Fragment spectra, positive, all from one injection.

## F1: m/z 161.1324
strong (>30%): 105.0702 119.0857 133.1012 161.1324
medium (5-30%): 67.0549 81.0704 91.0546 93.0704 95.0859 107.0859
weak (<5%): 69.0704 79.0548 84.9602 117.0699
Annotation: Composition C12H17+; not identified further. Retention time: 299 s.
Assigned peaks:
161.1324 C12H17+ (precursor)
133.1012 C10H13+ loss of C2H4
119.0857 C9H11+ loss of C3H6
117.0699 C9H9+ loss of C3H8
107.0859 C8H11+ loss of C4H6
105.0702 C8H9+ loss of C4H8
95.0859 C7H11+ loss of C5H6
93.0704 C7H9+ loss of C5H8
91.0546 C7H7+ loss of C5H10
81.0704 C6H9+ loss of C6H8
79.0548 C6H7+ loss of C6H10
69.0704 C5H9+ loss of C7H8
67.0549 C5H7+ loss of C7H10

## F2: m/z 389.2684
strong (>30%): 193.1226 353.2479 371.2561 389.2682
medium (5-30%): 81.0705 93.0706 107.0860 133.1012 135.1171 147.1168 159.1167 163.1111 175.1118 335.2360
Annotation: Composition C24H37O4+; not identified further. Class: Steroids and steroid derivatives. Retention time: 300 s.
Ranked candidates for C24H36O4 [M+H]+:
3beta-Hydroxy-11-oxo-5beta-chol-8-en-24-oic Acid, CC(CCC(=O)O)C1CCC2C3=C(C(=O)CC21C)C1(C)CCC(O)CC1CC3, p=0.18
3beta-Hydroxy-7-oxochol-5-en-24-oic Acid, CC(CCC(=O)O)C1CCC2C3C(=O)C=C4CC(O)CCC4(C)C3CCC12C, p=0.09
3,6-Diketocholanic acid, CC(CCC(=O)O)C1CCC2C3CC(=O)C4CC(=O)CCC4(C)C3CCC12C, p=0.04
not listed, p=0.69
Assigned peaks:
389.2682 C24H37O4+ (precursor)
353.2479 C24H33O2+ loss of 2 H2O
193.1226 C12H17O2+
175.1118 C12H15O+
163.1111 C11H15O+
159.1167 C12H15+
147.1168 C11H15+
135.1171 C10H15+
133.1012 C10H13+
107.0860 C8H11+
93.0706 C7H9+
81.0705 C6H9+

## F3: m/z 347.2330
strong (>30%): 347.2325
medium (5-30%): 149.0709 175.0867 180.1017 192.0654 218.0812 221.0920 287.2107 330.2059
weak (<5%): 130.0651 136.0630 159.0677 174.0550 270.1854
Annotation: Likely formula C20H30N2O3 ([M+H]+, ion C20H31N2O3+). Retention time: 300 s.
Assigned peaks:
347.2325 C20H31N2O3+ (precursor)
330.2059 C20H28NO3+ loss of NH3
270.1854 C18H24NO+ loss of C2H7NO2
221.0920 C11H13N2O3+
218.0812 C12H12NO3+
192.0654 C10H10NO3+
180.1017 C10H14NO2+
175.0867 C10H11N2O+
174.0550 C10H8NO2+
159.0677 C10H9NO+•
149.0709 C8H9N2O+
136.0630 C7H8N2O+•
130.0651 C9H8N+

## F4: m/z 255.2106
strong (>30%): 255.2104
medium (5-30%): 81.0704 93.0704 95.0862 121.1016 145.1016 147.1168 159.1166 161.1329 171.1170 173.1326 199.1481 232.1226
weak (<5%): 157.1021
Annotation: Composition C19H27+; not identified further. Class: Steroids and steroid derivatives. Retention time: 303 s.
Ranked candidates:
Androsterone, CC12CCC3C(CCC4CC(O)CCC43C)C1CCC2=O as [M+H-2H2O]+, p=0.29
C=C(C)C=CC=C(C)C=CC1=C(C)CC(O)CC1(C)C as [M+H-H2O]+, p=0.06
CC12C=CCC1C1C(O)CC3CC(O)CCC3(C)C1CC2 as [M+H-2H2O]+, p=0.06
CC1=C2CCC3C(CC=C4CC(O)CCC43C)C2CC1 as [M+H-H2O]+, p=0.03
not listed, p=0.56
Assigned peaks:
255.2104 C19H27+ (precursor)
199.1481 C15H19+ loss of C4H8
173.1326 C13H17+ loss of C6H10
171.1170 C13H15+ loss of C6H12
161.1329 C12H17+ loss of C7H10
159.1166 C12H15+ loss of C7H12
157.1021 C12H13+ loss of C7H14
147.1168 C11H15+
145.1016 C11H13+
121.1016 C9H13+
95.0862 C7H11+
93.0704 C7H9+
81.0704 C6H9+

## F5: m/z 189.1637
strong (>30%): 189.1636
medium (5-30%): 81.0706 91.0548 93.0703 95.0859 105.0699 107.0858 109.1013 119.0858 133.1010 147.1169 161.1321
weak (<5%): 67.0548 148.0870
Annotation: Composition C14H21+; not identified further. Retention time: 303 s.
Assigned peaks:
189.1636 C14H21+ (precursor)
161.1321 C12H17+ loss of C2H4
147.1169 C11H15+ loss of C3H6
133.1010 C10H13+ loss of C4H8
119.0858 C9H11+ loss of C5H10
109.1013 C8H13+ loss of C6H8
107.0858 C8H11+ loss of C6H10
105.0699 C8H9+ loss of C6H12
95.0859 C7H11+ loss of C7H10
93.0703 C7H9+ loss of C7H12
91.0548 C7H7+ loss of C7H14
81.0706 C6H9+
67.0548 C5H7+

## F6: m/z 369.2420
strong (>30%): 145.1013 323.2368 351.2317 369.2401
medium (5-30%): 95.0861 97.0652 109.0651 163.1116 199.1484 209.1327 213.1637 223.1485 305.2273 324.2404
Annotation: Composition C24H33O3+; not identified further. Class: Steroids and steroid derivatives. Retention time: 305 s.
Assigned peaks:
369.2401 C24H33O3+ (precursor)
351.2317 C24H31O2+ loss of H2O
323.2368 C23H31O+ loss of CH2O2
305.2273 C23H29+ loss of CH2O2 + H2O
223.1485 C17H19+
213.1637 C16H21+
209.1327 C16H17+
199.1484 C15H19+
163.1116 C11H15O+
145.1013 C11H13+
109.0651 C7H9O+
97.0652 C6H9O+
95.0861 C7H11+

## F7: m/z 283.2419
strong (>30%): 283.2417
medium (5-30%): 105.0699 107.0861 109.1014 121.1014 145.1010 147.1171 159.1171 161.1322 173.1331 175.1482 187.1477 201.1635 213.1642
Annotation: Composition C21H31+; not identified further. Retention time: 305 s.
Ranked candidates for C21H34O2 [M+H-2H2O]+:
C=CC1CCC2C3C(O)CC4CC(O)CCC4(C)C3CCC12C, p=0.13
C=CC1CCC2C3CCC4CC(O)CCC4(C)C3CC(O)C12C, p=0.09
not listed, p=0.78
Assigned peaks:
283.2417 C21H31+ (precursor)
213.1642 C16H21+ loss of C5H10
201.1635 C15H21+ loss of C6H10
187.1477 C14H19+ loss of C7H12
175.1482 C13H19+
173.1331 C13H17+
161.1322 C12H17+
159.1171 C12H15+
147.1171 C11H15+
145.1010 C11H13+
121.1014 C9H13+
109.1014 C8H13+
107.0861 C8H11+
105.0699 C8H9+

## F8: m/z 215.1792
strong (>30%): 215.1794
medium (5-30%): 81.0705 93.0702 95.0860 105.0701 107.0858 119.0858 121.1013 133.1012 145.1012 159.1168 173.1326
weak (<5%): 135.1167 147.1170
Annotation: Composition C16H23+; not identified further. May be an in-source fragment. Retention time: 306 s.
Assigned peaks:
215.1794 C16H23+ (precursor)
173.1326 C13H17+ loss of C3H6
159.1168 C12H15+ loss of C4H8
147.1170 C11H15+ loss of C5H8
145.1012 C11H13+ loss of C5H10
135.1167 C10H15+ loss of C6H8
133.1012 C10H13+ loss of C6H10
121.1013 C9H13+ loss of C7H10
119.0858 C9H11+ loss of C7H12
107.0858 C8H11+
105.0701 C8H9+
95.0860 C7H11+
93.0702 C7H9+
81.0705 C6H9+

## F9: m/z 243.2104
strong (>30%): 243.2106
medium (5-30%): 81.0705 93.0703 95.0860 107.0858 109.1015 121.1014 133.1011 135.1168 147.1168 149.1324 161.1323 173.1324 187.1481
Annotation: Composition C18H27+; not identified further. Retention time: 306 s.
Assigned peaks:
243.2106 C18H27+ (precursor)
187.1481 C14H19+ loss of C4H8
173.1324 C13H17+ loss of C5H10
161.1323 C12H17+ loss of C6H10
149.1324 C11H17+ loss of C7H10
147.1168 C11H15+ loss of C7H12
135.1168 C10H15+
133.1011 C10H13+
121.1014 C9H13+
109.1015 C8H13+
107.0858 C8H11+
95.0860 C7H11+
93.0703 C7H9+
81.0705 C6H9+

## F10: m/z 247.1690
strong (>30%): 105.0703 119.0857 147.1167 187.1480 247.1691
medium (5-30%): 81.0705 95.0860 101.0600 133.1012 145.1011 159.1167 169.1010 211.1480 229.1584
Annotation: Composition C16H23O2+; not identified further. Retention time: 306 s.
Assigned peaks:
247.1691 C16H23O2+ (precursor)
229.1584 C16H21O+ loss of H2O
211.1480 C16H19+ loss of 2 H2O
187.1480 C14H19+ loss of C2H4O2
169.1010 C13H13+ loss of C3H10O2
159.1167 C12H15+ loss of C4H8O2
147.1167 C11H15+
145.1011 C11H13+
133.1012 C10H13+
119.0857 C9H11+
105.0703 C8H9+
101.0600 C5H9O2+
95.0860 C7H11+
81.0705 C6H9+

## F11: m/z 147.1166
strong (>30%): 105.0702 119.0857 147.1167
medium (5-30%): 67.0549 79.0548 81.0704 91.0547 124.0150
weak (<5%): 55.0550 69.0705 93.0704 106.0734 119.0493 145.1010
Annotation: Composition C11H15+; not identified further. Retention time: 306 s.
Assigned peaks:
147.1167 C11H15+ (precursor)
119.0857 C9H11+ loss of C2H4
105.0702 C8H9+ loss of C3H6
93.0704 C7H9+ loss of C4H6
91.0547 C7H7+ loss of C4H8
81.0704 C6H9+ loss of C5H6
79.0548 C6H7+ loss of C5H8
69.0705 C5H9+ loss of C6H6
67.0549 C5H7+ loss of C6H8
55.0550 C4H7+ loss of C7H8

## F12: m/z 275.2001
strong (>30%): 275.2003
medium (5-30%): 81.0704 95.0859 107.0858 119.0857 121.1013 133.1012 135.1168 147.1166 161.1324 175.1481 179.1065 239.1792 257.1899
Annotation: Composition C18H27O2+; not identified further. Retention time: 307 s.
Assigned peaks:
275.2003 C18H27O2+ (precursor)
257.1899 C18H25O+ loss of H2O
239.1792 C18H23+ loss of 2 H2O
179.1065 C11H15O2+ loss of C7H12
175.1481 C13H19+
161.1324 C12H17+
147.1166 C11H15+
135.1168 C10H15+
133.1012 C10H13+
121.1013 C9H13+
119.0857 C9H11+
107.0858 C8H11+
95.0859 C7H11+
81.0704 C6H9+

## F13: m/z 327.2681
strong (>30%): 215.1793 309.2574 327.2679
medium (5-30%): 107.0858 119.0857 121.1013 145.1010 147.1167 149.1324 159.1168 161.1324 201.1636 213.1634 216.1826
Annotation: Composition C23H35O+; not identified further. Class: Steroids and steroid derivatives. Retention time: 307 s.
Assigned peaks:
327.2679 C23H35O+ (precursor)
309.2574 C23H33+ loss of H2O
215.1793 C16H23+
213.1634 C16H21+
201.1636 C15H21+
161.1324 C12H17+
159.1168 C12H15+
149.1324 C11H17+
147.1167 C11H15+
145.1010 C11H13+
121.1013 C9H13+
119.0857 C9H11+
107.0858 C8H11+

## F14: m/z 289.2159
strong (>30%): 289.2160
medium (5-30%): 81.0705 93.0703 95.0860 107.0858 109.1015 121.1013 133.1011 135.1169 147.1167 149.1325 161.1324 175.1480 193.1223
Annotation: Composition C19H29O2+; not identified further. Retention time: 308 s.
Assigned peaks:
289.2160 C19H29O2+ (precursor)
193.1223 C12H17O2+ loss of C7H12
175.1480 C13H19+
161.1324 C12H17+
149.1325 C11H17+
147.1167 C11H15+
135.1169 C10H15+
133.1011 C10H13+
121.1013 C9H13+
109.1015 C8H13+
107.0858 C8H11+
95.0860 C7H11+
93.0703 C7H9+
81.0705 C6H9+

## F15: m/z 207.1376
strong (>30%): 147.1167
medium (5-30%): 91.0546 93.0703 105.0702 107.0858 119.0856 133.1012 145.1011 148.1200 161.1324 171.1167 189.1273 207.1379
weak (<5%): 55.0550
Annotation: Composition C13H19O2+; not identified further. Retention time: 308 s.
Assigned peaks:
207.1379 C13H19O2+ (precursor)
189.1273 C13H17O+ loss of H2O
171.1167 C13H15+ loss of 2 H2O
161.1324 C12H17+ loss of CH2O2
147.1167 C11H15+ loss of C2H4O2
145.1011 C11H13+ loss of C2H6O2
133.1012 C10H13+ loss of C3H6O2
119.0856 C9H11+ loss of C4H8O2
107.0858 C8H11+
105.0702 C8H9+
93.0703 C7H9+
91.0546 C7H7+
55.0550 C4H7+

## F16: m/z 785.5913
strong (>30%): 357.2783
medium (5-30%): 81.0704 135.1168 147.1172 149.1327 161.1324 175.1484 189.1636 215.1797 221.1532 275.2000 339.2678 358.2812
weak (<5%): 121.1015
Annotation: Composition C48H81O8+; not identified further. Class: Steroids and steroid derivatives. Retention time: 308 s.
Ranked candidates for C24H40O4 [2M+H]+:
Hyodeoxycholic acid, CC(CCC(=O)O)C1CCC2C3CC(O)C4CC(O)CCC4(C)C3CCC12C, p=0.30
ChenoDeoxyCholic acid, CC(CCC(=O)O)C1CCC2C3C(O)CC4CC(O)CCC4(C)C3CCC12C, p=0.12
CC(CCC(=O)O)C1CCC2C3CCC4CC(O)CCC4(C)C3C(O)CC12C, p=0.04
not listed, p=0.54
Assigned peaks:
357.2783 C24H37O2+
339.2678 C24H35O+
275.2000 C18H27O2+
221.1532 C14H21O2+
215.1797 C16H23+
189.1636 C14H21+
175.1484 C13H19+
161.1324 C12H17+
149.1327 C11H17+
147.1172 C11H15+
135.1168 C10H15+
121.1015 C9H13+
81.0704 C6H9+

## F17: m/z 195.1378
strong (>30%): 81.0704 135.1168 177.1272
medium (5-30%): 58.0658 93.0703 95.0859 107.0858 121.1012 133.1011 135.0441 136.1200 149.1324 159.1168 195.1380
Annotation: Composition C12H19O2+; not identified further. Class: Lactones. Retention time: 309 s.
Assigned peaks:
195.1380 C12H19O2+ (precursor)
177.1272 C12H17O+ loss of H2O
159.1168 C12H15+ loss of 2 H2O
149.1324 C11H17+ loss of CH2O2
135.1168 C10H15+ loss of C2H4O2
133.1011 C10H13+ loss of C2H6O2
121.1012 C9H13+ loss of C3H6O2
107.0858 C8H11+ loss of C4H8O2
95.0859 C7H11+
93.0703 C7H9+
81.0704 C6H9+

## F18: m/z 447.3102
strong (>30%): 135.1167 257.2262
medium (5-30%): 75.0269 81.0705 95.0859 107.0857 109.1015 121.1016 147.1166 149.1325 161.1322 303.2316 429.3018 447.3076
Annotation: Composition C27H43O5+; not identified further. Retention time: 311 s.
Assigned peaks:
447.3076 C27H43O5+ (precursor)
303.2316 C20H31O2+
257.2262 C19H29+
161.1322 C12H17+
149.1325 C11H17+
147.1166 C11H15+
135.1167 C10H15+
121.1016 C9H13+
109.1015 C8H13+
107.0857 C8H11+
95.0859 C7H11+
81.0705 C6H9+

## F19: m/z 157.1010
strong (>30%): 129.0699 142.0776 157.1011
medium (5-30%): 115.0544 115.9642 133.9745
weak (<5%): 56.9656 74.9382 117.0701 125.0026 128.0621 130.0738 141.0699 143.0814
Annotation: Composition C12H13+; not identified further. Retention time: 312 s.
Assigned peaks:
157.1011 C12H13+ (precursor)
142.0776 C11H10+•
141.0699 C11H9+ loss of CH4
129.0699 C10H9+ loss of C2H4
115.0544 C9H7+ loss of C3H6

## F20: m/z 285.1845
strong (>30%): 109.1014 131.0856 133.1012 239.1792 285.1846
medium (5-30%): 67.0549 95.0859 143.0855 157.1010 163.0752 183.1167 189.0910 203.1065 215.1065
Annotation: Composition C19H25O2+; not identified further. Retention time: 313 s.
Assigned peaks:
285.1846 C19H25O2+ (precursor)
239.1792 C18H23+ loss of CH2O2
215.1065 C14H15O2+ loss of C5H10
203.1065 C13H15O2+ loss of C6H10
189.0910 C12H13O2+ loss of C7H12
183.1167 C14H15+
163.0752 C10H11O2+
157.1010 C12H13+
143.0855 C11H11+
133.1012 C10H13+
131.0856 C10H11+
109.1014 C8H13+
95.0859 C7H11+
67.0549 C5H7+

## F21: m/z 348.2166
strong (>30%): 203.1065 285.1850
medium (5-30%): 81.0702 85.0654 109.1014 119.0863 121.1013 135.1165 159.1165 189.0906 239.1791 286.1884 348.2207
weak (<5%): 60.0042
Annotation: Composition C20H30NO4+; not identified further. Class: Prenol lipids. Retention time: 313 s.
Assigned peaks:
348.2207 C20H30NO4+ (precursor)
285.1850 C19H25O2+ loss of CH5NO2
239.1791 C18H23+
203.1065 C13H15O2+
189.0906 C12H13O2+
159.1165 C12H15+
135.1165 C10H15+
121.1013 C9H13+
119.0863 C9H11+
109.1014 C8H13+
85.0654 C5H9O+
81.0702 C6H9+

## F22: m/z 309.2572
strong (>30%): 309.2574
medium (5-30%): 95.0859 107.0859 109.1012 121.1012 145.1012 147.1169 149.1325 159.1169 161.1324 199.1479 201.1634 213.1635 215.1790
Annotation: Composition C23H33+; not identified further. Another ion of the same compound would help confirm this. Retention time: 313 s.
Assigned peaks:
309.2574 C23H33+ (precursor)
215.1790 C16H23+ loss of C7H10
213.1635 C16H21+ loss of C7H12
201.1634 C15H21+
199.1479 C15H19+
161.1324 C12H17+
159.1169 C12H15+
149.1325 C11H17+
147.1169 C11H15+
145.1012 C11H13+
121.1012 C9H13+
109.1012 C8H13+
107.0859 C8H11+
95.0859 C7H11+

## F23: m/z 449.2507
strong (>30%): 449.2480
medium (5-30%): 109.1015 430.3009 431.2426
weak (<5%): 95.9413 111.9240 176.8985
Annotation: No confident match or formula. Retention time: 314 s.

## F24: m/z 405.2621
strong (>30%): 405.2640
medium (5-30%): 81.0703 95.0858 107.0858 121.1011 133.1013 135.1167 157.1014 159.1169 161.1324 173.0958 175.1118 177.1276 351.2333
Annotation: Composition C24H37O5+; not identified further. Class: Steroids and steroid derivatives. Retention time: 315 s.
Assigned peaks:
405.2640 C24H37O5+ (precursor)
351.2333 C24H31O2+ loss of 3 H2O
177.1276 C12H17O+
175.1118 C12H15O+
173.0958 C12H13O+
161.1324 C12H17+
159.1169 C12H15+
157.1014 C12H13+
135.1167 C10H15+
133.1013 C10H13+
121.1011 C9H13+
107.0858 C8H11+
95.0858 C7H11+
81.0703 C6H9+

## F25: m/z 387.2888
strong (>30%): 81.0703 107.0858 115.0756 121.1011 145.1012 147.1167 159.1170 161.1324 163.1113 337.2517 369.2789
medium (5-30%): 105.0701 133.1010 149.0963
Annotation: Composition C25H39O3+; not identified further. Class: Steroids and steroid derivatives. Retention time: 317 s.
Assigned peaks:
369.2789 C25H37O2+ loss of H2O
163.1113 C11H15O+
161.1324 C12H17+
159.1170 C12H15+
149.0963 C10H13O+
147.1167 C11H15+
145.1012 C11H13+
133.1010 C10H13+
121.1011 C9H13+
115.0756 C6H11O2+
107.0858 C8H11+
105.0701 C8H9+
81.0703 C6H9+

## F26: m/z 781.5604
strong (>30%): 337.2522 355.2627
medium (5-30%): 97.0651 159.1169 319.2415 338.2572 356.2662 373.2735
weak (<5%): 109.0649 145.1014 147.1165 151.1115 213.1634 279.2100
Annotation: Composition C48H77O8+; not identified further. Class: Steroids and steroid derivatives. Retention time: 318 s.
Ranked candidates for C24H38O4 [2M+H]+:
Apocholic acid, CC(CCC(=O)O)C1CCC2=C3CCC4CC(O)CCC4(C)C3CC(O)C21C, p=0.30
7alpha,12alpha-Dihydroxy-5beta-chol-3-en-24-oic Acid, CC(CCC(=O)O)C1CCC2C3C(O)CC4C=CCCC4(C)C3CC(O)C12C, p=0.04
not listed, p=0.66
Assigned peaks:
373.2735 C24H37O3+
355.2627 C24H35O2+
337.2522 C24H33O+
319.2415 C24H31+
279.2100 C21H27+
213.1634 C16H21+
159.1169 C12H15+
151.1115 C10H15O+
147.1165 C11H15+
145.1014 C11H13+
109.0649 C7H9O+
97.0651 C6H9O+

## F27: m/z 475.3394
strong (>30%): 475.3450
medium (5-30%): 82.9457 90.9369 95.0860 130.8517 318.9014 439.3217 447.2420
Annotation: Not annotated. Retention time: 320 s.

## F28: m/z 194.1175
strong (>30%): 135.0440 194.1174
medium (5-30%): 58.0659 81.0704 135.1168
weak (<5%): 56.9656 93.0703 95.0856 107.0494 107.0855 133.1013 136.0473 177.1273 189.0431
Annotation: Composition C11H16NO2+; not identified further. Retention time: 321 s.
Ranked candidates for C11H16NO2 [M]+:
(4-carboxyphenyl)methyl-trimethylazanium, C[N+](C)(C)Cc1ccc(C(=O)O)cc1, p=0.30
not listed, p=0.70
Assigned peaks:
194.1174 C11H16NO2+ (precursor)
135.1168 C10H15+ loss of CHNO2
135.0440 C8H7O2+ loss of C3H9N
133.1013 C10H13+ loss of CH3NO2
107.0855 C8H11+ loss of C3H5NO2
107.0494 C7H7O+ loss of C4H9NO
95.0856 C7H11+ loss of C4H5NO2
93.0703 C7H9+
81.0704 C6H9+
58.0659 C3H8N+

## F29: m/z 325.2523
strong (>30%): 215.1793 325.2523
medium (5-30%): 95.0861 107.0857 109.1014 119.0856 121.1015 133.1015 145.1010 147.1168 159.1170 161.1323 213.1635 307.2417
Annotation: Composition C23H33O+; not identified further. Retention time: 322 s.
Assigned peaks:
325.2523 C23H33O+ (precursor)
307.2417 C23H31+ loss of H2O
215.1793 C16H23+
213.1635 C16H21+
161.1323 C12H17+
159.1170 C12H15+
147.1168 C11H15+
145.1010 C11H13+
133.1015 C10H13+
121.1015 C9H13+
119.0856 C9H11+
109.1014 C8H13+
107.0857 C8H11+
95.0861 C7H11+

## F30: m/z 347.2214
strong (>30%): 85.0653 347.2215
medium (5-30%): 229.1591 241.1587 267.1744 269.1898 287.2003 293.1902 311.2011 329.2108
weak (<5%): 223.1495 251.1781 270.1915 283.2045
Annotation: Likely formula C21H30O4 ([M+H]+, ion C21H31O4+). Class: Steroids and steroid derivatives. Retention time: 328 s.
Ranked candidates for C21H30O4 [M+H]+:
CC(=O)C1CCC2C3=CC(=O)C4CC(O)CCC4(C)C3C(O)CC12C, p=0.09
CC(=O)C1CCC2C3=CC(=O)C4CC(O)C(O)CC4(C)C3CCC12C, p=0.06
CC(=O)C1CCC2C3C(=O)C=C4CC(O)CCC4(C)C3C(O)CC12C, p=0.05
CC(=O)C1CCC2C3CC(O)C4=CC(=O)CC(O)C4(C)C3CCC12C, p=0.04
not listed, p=0.76
Assigned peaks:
347.2215 C21H31O4+ (precursor)
329.2108 C21H29O3+ loss of H2O
311.2011 C21H27O2+ loss of 2 H2O
293.1902 C21H25O+ loss of 3 H2O
287.2003 C19H27O2+ loss of C2H4O2
269.1898 C19H25O+ loss of C2H6O3
267.1744 C19H23O+ loss of C2H8O3
241.1587 C17H21O+
229.1591 C16H21O+
85.0653 C5H9O+

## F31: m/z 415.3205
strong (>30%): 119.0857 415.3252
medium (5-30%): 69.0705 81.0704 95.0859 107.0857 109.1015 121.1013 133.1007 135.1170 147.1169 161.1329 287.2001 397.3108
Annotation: Composition C27H43O3+; not identified further. Retention time: 332 s.
Assigned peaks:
415.3252 C27H43O3+ (precursor)
397.3108 C27H41O2+ loss of H2O
287.2001 C19H27O2+
161.1329 C12H17+
147.1169 C11H15+
135.1170 C10H15+
133.1007 C10H13+
121.1013 C9H13+
119.0857 C9H11+
109.1015 C8H13+
107.0857 C8H11+
95.0859 C7H11+
81.0704 C6H9+
69.0705 C5H9+

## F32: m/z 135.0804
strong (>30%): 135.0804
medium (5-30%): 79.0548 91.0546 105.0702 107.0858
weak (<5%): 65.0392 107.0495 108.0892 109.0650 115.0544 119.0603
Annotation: Composition C9H11O+; not identified further. Class: Benzene and substituted derivatives. Retention time: 333 s.
Assigned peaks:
135.0804 C9H11O+ (precursor)
109.0650 C7H9O+ loss of C2H2
107.0858 C8H11+ loss of CO
105.0702 C8H9+ loss of CH2O
91.0546 C7H7+ loss of C2H4O
79.0548 C6H7+ loss of C3H4O
65.0392 C5H5+ loss of C4H6O

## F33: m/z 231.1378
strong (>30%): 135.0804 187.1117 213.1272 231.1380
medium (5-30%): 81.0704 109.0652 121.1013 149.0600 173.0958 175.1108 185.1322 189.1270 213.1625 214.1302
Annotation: Composition C15H19O2+; not identified further. Retention time: 333 s.
Assigned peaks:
231.1380 C15H19O2+ (precursor)
213.1272 C15H17O+ loss of H2O
189.1270 C13H17O+ loss of C2H2O
187.1117 C13H15O+ loss of C2H4O
185.1322 C14H17+ loss of CH2O2
173.0958 C12H13O+ loss of C3H6O
149.0600 C9H9O2+ loss of C6H10
135.0804 C9H11O+ loss of C6H8O
121.1013 C9H13+
109.0652 C7H9O+
81.0704 C6H9+

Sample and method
Sample origin: Rattus norvegicus
Mass spectrometer: Q Exactive
Study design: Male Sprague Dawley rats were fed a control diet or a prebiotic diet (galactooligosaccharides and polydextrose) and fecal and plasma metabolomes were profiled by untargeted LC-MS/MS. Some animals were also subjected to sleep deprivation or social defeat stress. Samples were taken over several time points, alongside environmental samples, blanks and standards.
Time: time point 3
Latitude and longitude as deposited: 42.06 N, 87.67 W
Strain: Sprague Dawley
Treatment: prebiotic diet (GOS and polydextrose)
Sleep: sleep deprivation
Material: feces
Method: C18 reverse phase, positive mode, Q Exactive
Extract: methanol-water methanol-water (1:1)
Title: ONR Primary - Stool and Plasma
Keywords: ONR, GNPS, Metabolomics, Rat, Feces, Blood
